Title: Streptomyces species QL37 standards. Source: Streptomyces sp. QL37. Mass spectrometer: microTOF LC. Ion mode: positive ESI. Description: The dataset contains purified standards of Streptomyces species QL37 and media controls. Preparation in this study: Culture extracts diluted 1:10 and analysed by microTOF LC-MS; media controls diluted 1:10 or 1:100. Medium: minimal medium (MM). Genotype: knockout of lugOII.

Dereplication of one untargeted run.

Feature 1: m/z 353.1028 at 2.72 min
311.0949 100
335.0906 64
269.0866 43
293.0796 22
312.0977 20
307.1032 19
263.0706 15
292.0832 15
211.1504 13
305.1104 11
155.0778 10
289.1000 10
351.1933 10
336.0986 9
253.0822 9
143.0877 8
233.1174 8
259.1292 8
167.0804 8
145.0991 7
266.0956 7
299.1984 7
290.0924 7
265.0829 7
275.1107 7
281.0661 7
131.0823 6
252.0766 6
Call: Ion C20H17O6+, likely [M+H]+ of C20H16O6; structure open. Estimated probability 0.91.
Possible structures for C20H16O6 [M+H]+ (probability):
- COc1cccc2c1C(=O)c1c(O)cc3c(c1C2=O)C(=O)CC(C)(O)C3 (46%)
- CCC1(O)CC(=O)c2c(cc(O)c3c2C(=O)c2cccc(O)c2C3=O)C1 (9%)
- not listed (45%)
Peak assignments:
- 263.0706: C17H11O3+
- 265.0829: C17H13O3+
- 293.0796: C18H13O4+
- 311.0949: C18H15O5+
- 335.0906: C20H15O5+

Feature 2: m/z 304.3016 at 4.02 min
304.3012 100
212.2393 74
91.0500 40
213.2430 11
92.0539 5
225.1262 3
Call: Benzododecinium, CCCCCCCCCCCC[N+](C)(C)Cc1ccccc1 or a close isomer (C21H38N, [M]+). Likely class: Benzene and substituted derivatives. Estimated probability 0.97.
Possible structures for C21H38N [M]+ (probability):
- Benzododecinium, CCCCCCCCCCCC[N+](C)(C)Cc1ccccc1 (97%)
- not listed (3%)
Peak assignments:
- 212.2393: C14H30N+
- 304.3012: C21H38N+ precursor

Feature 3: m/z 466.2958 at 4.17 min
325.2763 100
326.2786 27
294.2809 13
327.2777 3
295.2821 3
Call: Lipid: LPE 17:1 (C22H44NO7P, [M+H]+). Double-bond position and branching are not determined.
Peak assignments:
- 294.2809: C19H36NO+
- 325.2763: C20H37O3+

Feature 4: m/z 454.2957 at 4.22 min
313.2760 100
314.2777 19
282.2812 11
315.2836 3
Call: Lipid: LPE 16:0 (C21H44NO7P, [M+H]+).
Peak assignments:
- 282.2812: C18H36NO+
- 313.2760: C19H37O3+

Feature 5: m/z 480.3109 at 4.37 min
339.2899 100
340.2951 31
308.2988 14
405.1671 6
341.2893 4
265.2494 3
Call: LPE 18:1, C23H46NO7P, [M+H]+; lysophosphatidylethanolamine by its class-specific fragments.
Peak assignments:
- 339.2899: C21H39O3+

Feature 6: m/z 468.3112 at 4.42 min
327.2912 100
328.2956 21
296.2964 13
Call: lysophosphatidylethanolamine; LPE 17:0; C22H46NO7P; [M+H]+.
Peak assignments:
- 296.2964: C19H38NO+
- 327.2912: C20H39O3+

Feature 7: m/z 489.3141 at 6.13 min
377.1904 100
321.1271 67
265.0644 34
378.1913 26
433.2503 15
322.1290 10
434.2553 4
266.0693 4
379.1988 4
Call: Ion C29H46O4P+, likely [M+H]+ of C29H45O4P; structure open. Likely class: Organic phosphoric acids and derivatives. Estimated probability 0.96.
Possible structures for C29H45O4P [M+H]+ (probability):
- bis(2,4-ditert-butylphenyl) methyl phosphate, COP(=O)(Oc1ccc(C(C)(C)C)cc1C(C)(C)C)Oc1ccc(C(C)(C)C)cc1C(C)(C)C (30%)
- Cc1cc(C(C)(C)C)c(OP(=O)(O)Oc2ccc(C(C)(C)C)cc2C(C)(C)C)c(C(C)(C)C)c1 (in silico) (8%)
- not listed (62%)
Peak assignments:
- 321.1271: C17H22O4P+
- 377.1904: C21H30O4P+
- 433.2503: C25H38O4P+

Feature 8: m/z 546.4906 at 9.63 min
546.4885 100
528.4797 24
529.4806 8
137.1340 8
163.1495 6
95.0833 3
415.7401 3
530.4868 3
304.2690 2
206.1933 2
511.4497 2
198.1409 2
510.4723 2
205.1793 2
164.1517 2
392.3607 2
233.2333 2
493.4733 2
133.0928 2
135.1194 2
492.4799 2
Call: Tentative composition C35H64NO3+. Estimated probability 0.76.
Peak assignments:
- 137.1340: C10H17+
- 163.1495: C12H19+
- 205.1793: C11H25O3+
- 492.4799: C32H62NO2+
- 510.4723: C35H60NO+
- 511.4497: C35H59O2+
- 528.4797: C35H62NO2+
- 546.4885: C35H64NO3+ precursor
